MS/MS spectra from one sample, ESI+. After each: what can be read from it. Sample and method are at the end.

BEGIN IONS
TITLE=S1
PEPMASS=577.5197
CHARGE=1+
67.0541 28 C5H7+
69.0697 39 C5H9+
71.0853 32 C5H11+
81.0696 66 C6H9+
82.0730 13
83.0853 61 C6H11+
84.0886 13
85.1009 33 C6H13+
95.0852 100 C7H11+
96.0886 22
97.1008 45 C7H13+
109.1008 62 C8H13+
110.1042 16
111.1164 21 C8H15+
121.1008 30 C9H13+
123.1164 28 C9H15+
135.1164 29 C10H15+
137.1320 14 C10H17+
239.2364 21 C16H31O+
240.2397 17
265.2523 28 C18H33O+
266.2555 25
END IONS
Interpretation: Ion formula C37H69O4+; adduct and structure open. Confidence 1.00. It comes off at 2612 s.

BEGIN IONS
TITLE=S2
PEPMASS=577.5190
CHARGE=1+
67.0539 15 C5H7+
69.0695 19 C5H9+
71.0851 18 C5H11+
81.0695 32 C6H9+
83.0851 33 C6H11+
85.1007 17 C6H13+
93.0694 5 C7H9+
95.0850 54 C7H11+
97.1007 27 C7H13+
107.0850 5 C8H11+
109.1006 33 C8H13+
111.1163 9 C8H15+
121.1005 18 C9H13+
123.1161 17 C9H15+
135.1162 17 C10H15+
137.1317 8 C10H17+
149.1317 7 C11H17+
151.1471 5 C11H19+
239.2360 15 C16H31O+
247.2411 9 C18H31+
265.2516 22 C18H33O+
577.5180 100 C37H69O4+ (precursor)
END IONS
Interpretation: Ion formula C37H69O4+; adduct and structure open. Confidence 1.00. It comes off at 2623 s.

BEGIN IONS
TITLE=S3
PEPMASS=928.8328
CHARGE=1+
81.0697 21 C6H9+
83.0854 12 C6H11+
95.0852 27 C7H11+
97.1009 7 C7H13+
109.1011 13 C8H13+
119.0856 5 C9H11+
121.1010 14 C9H13+
123.1172 7 C9H15+
135.1167 14 C10H15+
149.1328 8 C11H17+
247.2411 5 C18H31+
265.2521 11 C18H33O+
291.2702 7
305.9212 5
339.2898 6
577.5172 11 C37H69O4+
601.5201 20
603.5350 51 C39H71O4+
627.5356 14
629.5510 100
631.5678 43
655.5704 12
END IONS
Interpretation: Level 3: TG 56:4 | C59H106O6 | [M+NH4]+. Only the total of carbons and double bonds is known. It comes off at 2622 s.

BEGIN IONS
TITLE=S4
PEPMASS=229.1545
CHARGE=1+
55.0542 6 C4H7+
69.0698 11 C5H9+
83.0853 3
88.0755 3
95.0854 2
100.0754 100 C5H10NO+
105.0330 2
108.0439 2
114.0911 9 C6H12NO+
115.0751 7 C6H11O2+
145.1007 2
151.0379 2
229.1546 5 C11H21N2O3+ (precursor)
END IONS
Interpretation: Ion formula probably C11H21N2O3+. Confidence 0.81. It comes off at 2614 s.

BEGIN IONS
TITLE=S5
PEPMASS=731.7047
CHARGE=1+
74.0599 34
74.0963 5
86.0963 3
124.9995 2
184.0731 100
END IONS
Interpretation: Unknown. It comes off at 2620 s.

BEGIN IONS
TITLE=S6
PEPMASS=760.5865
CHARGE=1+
86.0962 3
125.0000 2
184.0730 100 C5H15NO4P+
185.0765 24
186.0775 8
END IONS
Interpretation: PC 34:1, C42H82NO8P, [M+H]+; phosphatidylcholine by its class-specific fragments. It comes off at 2605 s.

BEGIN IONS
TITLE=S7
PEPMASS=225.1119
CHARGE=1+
55.0177 100 C3H3O+
57.0697 8 C4H9+
71.0858 2
79.0541 14 C6H7+
81.0697 37 C6H9+
95.0491 3
105.0332 55 C7H5O+
105.0699 2
111.0798 3
147.0436 8 C9H7O2+ (C3H10O2 lost)
END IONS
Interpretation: Ion formula C12H17O4+; adduct and structure open. Confidence 0.99. It comes off at 2615 s.

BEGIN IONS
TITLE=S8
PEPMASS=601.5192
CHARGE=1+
67.0539 33 C5H7+
69.0696 23 C5H9+
79.0538 11 C6H7+
81.0695 57 C6H9+
83.0851 27 C6H11+
93.0694 17 C7H9+
95.0851 65 C7H11+
97.1007 20 C7H13+
107.0850 13 C8H11+
109.1007 37 C8H13+
111.1162 8 C8H15+
121.1006 29 C9H13+
123.1162 20 C9H15+
135.1163 26 C10H15+
137.1319 10 C10H17+
149.1319 15 C11H17+
151.1475 7 C11H19+
163.1473 9 C12H19+
247.2413 8 C18H31+
263.2363 20 C18H31O+
265.2520 22 C18H33O+
601.5182 100 C39H69O4+ (precursor)
END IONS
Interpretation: Ion formula C39H69O4+; adduct and structure open. Confidence 0.99. It comes off at 2617 s.

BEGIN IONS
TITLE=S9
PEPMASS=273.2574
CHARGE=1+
57.0696 19 C4H9+
67.0540 16 C5H7+
69.0696 31 C5H9+
71.0853 25 C5H11+
81.0695 58 C6H9+
83.0852 26 C6H11+
91.0538 23 C7H7+
93.0696 32 C7H9+
95.0851 75 C7H11+
105.0693 63 C8H9+
107.0849 41 C8H11+
109.1006 53 C8H13+
119.0850 69 C9H11+
121.1006 38 C9H13+
123.1163 17 C9H15+
133.1006 61 C10H13+
135.1162 29 C10H15+
147.1162 100 C11H15+
161.1318 74 C12H17+
175.1472 20 C13H19+ (C7H14 lost)
189.1629 16 C14H21+ (C6H12 lost)
273.2569 31 C20H33+ (precursor)
END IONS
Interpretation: Ion formula C20H33+; adduct and structure open. Confidence 1.00. It comes off at 2622 s.

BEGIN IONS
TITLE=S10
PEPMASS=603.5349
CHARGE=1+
67.0539 33 C5H7+
69.0696 37 C5H9+
71.0852 38 C5H11+
81.0695 72 C6H9+
83.0851 56 C6H11+
85.1008 28 C6H13+
93.0693 12 C7H9+
95.0850 100 C7H11+
96.0884 9
97.1007 52 C7H13+
107.0850 10 C8H11+
109.1006 66 C8H13+
111.1163 29 C8H15+
121.1005 37 C9H13+
123.1162 32 C9H15+
135.1162 33 C10H15+
137.1318 15 C10H17+
149.1316 16 C11H17+
151.1474 9 C11H19+
247.2407 15 C18H31+
265.2521 35 C18H33O+
267.2667 15 C18H35O+
END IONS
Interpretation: Ion formula C39H71O4+; adduct and structure open. Confidence 1.00. It comes off at 2620 s.

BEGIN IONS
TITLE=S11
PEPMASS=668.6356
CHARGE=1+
81.0696 7 C6H9+
95.0851 10 C7H11+
107.0854 4 C8H11+
109.1008 8 C8H13+
121.1007 5 C9H13+
123.1167 6 C9H15+
135.1163 17 C10H15+
136.1196 5
147.1164 16 C11H15+
148.1201 4
149.1325 7 C11H17+
161.1321 18 C12H17+
175.1476 11 C13H19+
189.1636 5 C14H21+
203.1791 7 C15H23+
215.1788 5 C16H23+
233.2263 6 C17H29+
243.2098 7 C18H27+
259.2420 5 C19H31+
287.2722 5 C21H35+
369.3510 61 C27H45+
370.3546 100
END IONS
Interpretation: Lipid: CE 18:1 (C45H78O2, [M+NH4]+). It comes off at 2617 s.

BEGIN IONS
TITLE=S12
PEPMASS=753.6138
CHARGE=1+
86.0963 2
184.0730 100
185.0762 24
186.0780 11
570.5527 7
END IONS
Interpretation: Unassigned. It comes off at 2610 s.

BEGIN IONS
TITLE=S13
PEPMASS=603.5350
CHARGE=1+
67.0539 40 C5H7+
69.0695 59 C5H9+
81.0695 79 C6H9+
82.0728 22
83.0851 64 C6H11+
93.0694 21 C7H9+
95.0850 100 C7H11+
96.0884 30
97.1006 61 C7H13+
98.1040 21
109.1006 60 C8H13+
110.1040 20
111.1163 29 C8H15+
121.1005 53 C9H13+
122.1039 25
123.1162 24 C9H15+
135.1162 47 C10H15+
136.1195 25
149.1318 24 C11H17+
248.2445 20
265.2518 44 C18H33O+
266.2552 46
END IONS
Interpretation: Ion formula C39H71O4+; adduct and structure open. Class: Glycerolipids. Confidence 1.00. It comes off at 2605 s.

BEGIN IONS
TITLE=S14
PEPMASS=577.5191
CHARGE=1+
67.0543 11 C5H7+
69.0699 13 C5H9+
71.0855 11 C5H11+
81.0699 25 C6H9+
83.0855 23 C6H11+
85.1011 11 C6H13+
93.0699 4 C7H9+
95.0855 40 C7H11+
97.1011 18 C7H13+
107.0855 4 C8H11+
109.1011 25 C8H13+
111.1168 8 C8H15+
121.1011 13 C9H13+
123.1167 11 C9H15+
135.1167 12 C10H15+
137.1324 6 C10H17+
149.1324 6 C11H17+
151.1481 4 C11H19+
239.2367 11 C16H31O+
247.2420 7 C18H31+
265.2526 17 C18H33O+
577.5182 100 C37H69O4+ (precursor)
END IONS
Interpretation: Ion formula C37H69O4+; adduct and structure open. Confidence 1.00. It comes off at 2610 s.

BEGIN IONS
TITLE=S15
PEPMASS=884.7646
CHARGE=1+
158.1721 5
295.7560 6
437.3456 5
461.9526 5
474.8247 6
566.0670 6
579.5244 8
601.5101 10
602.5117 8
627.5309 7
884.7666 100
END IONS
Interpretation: No annotation. It comes off at 2606 s.

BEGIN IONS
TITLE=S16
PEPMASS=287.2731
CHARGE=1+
57.0697 33 C4H9+
67.0540 18 C5H7+
69.0697 32 C5H9+
81.0696 70 C6H9+
83.0853 32 C6H11+
93.0695 39 C7H9+
95.0853 91 C7H11+
97.1009 23 C7H13+
105.0694 44 C8H9+
107.0851 46 C8H11+
109.1008 66 C8H13+
119.0852 52 C9H11+
121.1007 52 C9H13+
123.1164 22 C9H15+
133.1006 63 C10H13+
135.1163 100 C10H15+
147.1164 69 C11H15+
149.1321 22 C11H17+
161.1320 57 C12H17+
175.1476 80 C13H19+
189.1632 28 C14H21+ (C7H14 lost)
287.2730 53 C21H35+ (precursor)
END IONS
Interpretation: Ion formula C21H35+; adduct and structure open. Confidence 0.99. It comes off at 2621 s.

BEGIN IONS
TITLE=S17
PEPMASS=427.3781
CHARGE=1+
57.0698 12 C4H9+
58.0730 2
69.0697 2
71.0854 20 C5H11+
72.0888 4
81.0697 5 C6H9+
97.0647 3
97.1012 2
121.1009 16 C9H13+
122.1043 7
139.1115 42 C9H15O+
140.1149 19
149.0961 3
150.0989 2
157.1221 3
167.1068 3
185.1170 55 C10H17O3+
186.1203 33
203.1275 100 C10H19O4+
203.1497 3
204.1309 63
END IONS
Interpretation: C26H51O4+; most likely C26H50O4 as [M+H]+. No structure assigned. Class: Fatty Acyls. Confidence 0.99. It comes off at 2613 s.
Structure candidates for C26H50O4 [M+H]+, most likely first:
- bis (2ethylhexyl) sebacate, CCCCC(CC)COC(=O)CCCCCCCCC(=O)OCC(CC)CCCC 10%
- Dioctyl sebacate, CCCCCCCCOC(=O)CCCCCCCCC(=O)OCCCCCCCC 10%
- bis(6-methylheptyl) decanedioate, CC(C)CCCCCOC(=O)CCCCCCCCC(=O)OCCCCCC(C)C 3%
- something else 77%

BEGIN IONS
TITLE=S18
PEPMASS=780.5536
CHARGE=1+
86.0962 18 C5H12N+
146.9812 28 C2H5NaO4P+
184.0727 100
370.9301 4
575.5016 8 C37H67O4+
597.4834 28
721.4728 7
780.5520 8 C42H80NNaO8P+ (precursor)
END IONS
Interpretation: Ion formula C42H80NNaO8P+; adduct and structure open. Confidence 0.99. It comes off at 2611 s.

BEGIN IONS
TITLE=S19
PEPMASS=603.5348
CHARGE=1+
67.0542 20 C5H7+
69.0698 15 C5H9+
71.0854 10 C5H11+
79.0541 6 C6H7+
81.0698 40 C6H9+
83.0854 23 C6H11+
85.1011 9 C6H13+
93.0698 9 C7H9+
95.0854 51 C7H11+
97.1010 23 C7H13+
107.0854 8 C8H11+
109.1010 30 C8H13+
111.1167 10 C8H15+
121.1009 18 C9H13+
123.1167 16 C9H15+
135.1166 18 C10H15+
137.1324 7 C10H17+
149.1323 9 C11H17+
247.2421 7 C18H31+
263.2370 9 C18H31O+
265.2526 17 C18H33O+
603.5344 100 C39H71O4+ (precursor)
END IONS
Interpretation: Ion formula C39H71O4+; adduct and structure open. Confidence 0.99. It comes off at 2617 s.

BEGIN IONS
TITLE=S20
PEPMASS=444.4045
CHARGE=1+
57.0698 6 C4H9+
71.0854 11 C5H11+
121.1009 9 C9H13+
139.1115 22 C9H15O+
149.0958 3
157.1220 2
167.1066 2
185.1170 75 C10H17O3+
203.1275 100 C10H19O4+
END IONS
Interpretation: Ion formula C26H54NO4+; adduct and structure open. Confidence 1.00. It comes off at 2617 s.

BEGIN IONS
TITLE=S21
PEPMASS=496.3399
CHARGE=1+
86.0964 5 C5H12N+
89.0595 3
104.1067 68 C5H14NO+
184.0732 100 C5H15NO4P+
384.1462 3
440.2108 3
470.7900 3
478.3309 4
496.3416 13 C24H51NO7P+ (precursor)
END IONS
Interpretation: Fragments are those of a lysophosphatidylcholine. Mass fits LPC 16:0, C24H50NO7P, as [M+H]+. The spectrum gives chain length, not branching or attachment site. It comes off at 2615 s.

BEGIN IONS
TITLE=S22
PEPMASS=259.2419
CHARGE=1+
55.0543 18 C4H7+
57.0699 27 C4H9+
69.0698 22 C5H9+
71.0855 15 C5H11+
81.0698 37 C6H9+
83.0852 15 C6H11+
91.0541 25 C7H7+
93.0698 24 C7H9+
95.0854 56 C7H11+
105.0697 70 C8H9+
107.0852 39 C8H11+
109.1009 29 C8H13+
119.0853 50 C9H11+
121.1012 18 C9H13+
133.1010 76 C10H13+
147.1167 100 C11H15+
149.1322 12 C11H17+
161.1322 41 C12H17+ (C7H14 lost)
175.1478 19 C13H19+ (C6H12 lost)
189.1638 12 C14H21+ (C5H10 lost)
203.1796 12 C15H23+ (C4H8 lost)
259.2416 28 C19H31+ (precursor)
END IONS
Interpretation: Ion formula C19H31+; adduct and structure open. Confidence 1.00. It comes off at 2620 s.

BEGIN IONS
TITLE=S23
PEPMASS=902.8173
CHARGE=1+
81.0697 16 C6H9+
83.0854 8 C6H11+
93.0697 4 C7H9+
95.0854 22 C7H11+
97.1010 9 C7H13+
107.0853 3
109.1010 13 C8H13+
111.1166 4 C8H15+
121.1009 9 C9H13+
123.1166 7 C9H15+
135.1166 8 C10H15+
149.1322 4 C11H17+
247.2420 4
263.2370 6 C18H31O+
265.2526 10 C18H33O+
266.2559 4
601.5193 28 C39H69O4+
602.5225 58
603.5346 48 C39H71O4+
604.5381 100
605.5502 25 C39H73O4+
606.5536 56
END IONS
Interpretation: Lipid: TG 54:3 (C57H104O6, [M+NH4]+). It comes off at 2616 s.

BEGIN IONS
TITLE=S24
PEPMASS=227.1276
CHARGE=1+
55.0176 13 C3H3O+
55.0540 100 C4H7+
69.0699 3
73.0281 24 C3H5O2+
81.0692 3
83.0852 50 C6H11+
100.1115 4
END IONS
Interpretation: C12H19O4+; most likely C12H18O4 as [M+H]+. No structure assigned. Confidence 0.99. It comes off at 2613 s.
Structure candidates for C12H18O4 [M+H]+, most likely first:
- 1,6-Bis(acryloyloxy)hexane, C=CC(=O)OCCCCCCOC(=O)C=C 49%
- (3-methyl-5-prop-2-enoyloxypentyl) prop-2-enoate, C=CC(=O)OCCC(C)CCOC(=O)C=C 7%
- 2-prop-2-enoyloxyhexyl prop-2-enoate, C=CC(=O)OCC(CCCC)OC(=O)C=C 4%
- 5-prop-2-enoyloxyhexyl prop-2-enoate, C=CC(=O)OCCCCC(C)OC(=O)C=C 4%
- something else 36%

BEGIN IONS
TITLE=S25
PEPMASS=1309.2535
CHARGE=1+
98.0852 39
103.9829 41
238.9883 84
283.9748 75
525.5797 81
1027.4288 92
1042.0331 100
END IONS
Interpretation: Unassigned. It comes off at 2624 s.

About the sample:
Species: Homo sapiens
MS platform: Orbitrap Eclipse
Study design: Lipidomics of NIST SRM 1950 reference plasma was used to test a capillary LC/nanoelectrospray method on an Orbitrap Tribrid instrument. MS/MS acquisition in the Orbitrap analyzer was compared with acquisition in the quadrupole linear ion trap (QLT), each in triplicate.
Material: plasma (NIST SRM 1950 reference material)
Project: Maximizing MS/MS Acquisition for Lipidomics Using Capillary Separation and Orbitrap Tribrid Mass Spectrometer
